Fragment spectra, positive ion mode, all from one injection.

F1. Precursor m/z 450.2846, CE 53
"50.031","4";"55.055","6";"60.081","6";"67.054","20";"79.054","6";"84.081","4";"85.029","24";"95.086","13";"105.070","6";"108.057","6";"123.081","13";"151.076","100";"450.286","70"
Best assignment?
Ion formula probably C25H40NO6+. Eluted at 341 s.
Peak formulas, by exact mass: 55.055: C4H7+; 60.081: C3H10N+; 67.054: C5H7+; 79.054: C6H7+; 84.081: C5H10N+; 85.029: C4H5O2+; 95.086: C7H11+; 105.070: C8H9+; 123.081: C8H11O+; 151.076: C9H11O2+; 450.286: C25H40NO6+ (precursor)

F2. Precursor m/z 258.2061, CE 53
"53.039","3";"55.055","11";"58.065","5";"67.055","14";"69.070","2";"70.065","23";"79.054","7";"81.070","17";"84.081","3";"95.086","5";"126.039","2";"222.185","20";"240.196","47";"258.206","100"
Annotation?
Likely formula C14H27NO3 ([M+H]+, ion C14H28NO3+). Eluted at 344 s.
Possible structures for C14H27NO3 [M+H]+ (probability): CC1NC(CCCCCCCC(=O)O)CCC1O (0.46); none of these (0.54)
Peak formulas, by exact mass: 53.039: C4H5+; 55.055: C4H7+; 58.065: C3H8N+; 67.055: C5H7+ loss of C9H21NO3; 69.070: C5H9+ loss of C9H19NO3; 70.065: C4H8N+ loss of C10H20O3; 79.054: C6H7+ loss of C8H21NO3; 81.070: C6H9+ loss of C8H19NO3; 84.081: C5H10N+ loss of C9H18O3; 95.086: C7H11+ loss of C7H17NO3; 222.185: C14H24NO+ loss of 2 H2O; 240.196: C14H26NO2+ loss of H2O; 258.206: C14H28NO3+ (precursor)

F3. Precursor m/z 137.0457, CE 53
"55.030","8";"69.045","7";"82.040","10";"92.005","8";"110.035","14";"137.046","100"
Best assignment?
Likely formula C5H4N4O ([M+H]+, ion C5H5N4O+). Eluted at 345 s.
Possible structures for C5H4N4O [M+H]+ (probability): Allopurinol, Oc1ncnc2n[nH]cc12 (0.27); 8H-purin-2-ol, Oc1ncc2c(n1)=NCN=2 (0.08); none of these (0.65)
Peak formulas, by exact mass: 55.030: C2H3N2+ loss of C3H2N2O; 69.045: C3H5N2+ loss of C2N2O; 82.040: C3H4N3+ loss of C2HNO; 110.035: C4H4N3O+ loss of HCN; 137.046: C5H5N4O+ (precursor)

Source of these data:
Organism or sample type: Mus musculus
Acquired on: Thermo Q Exactive Orbitrap
Sample: material: duodenum intestinal content; treatment: vehicle (saline); time: 4 h after injection; sample source: Intestinal content; treatment group: Vehicle; chromatography: HILIC; Merck SeQuant ZIC-HILIC (150 x 2.1 mm, 5 µm)
Project: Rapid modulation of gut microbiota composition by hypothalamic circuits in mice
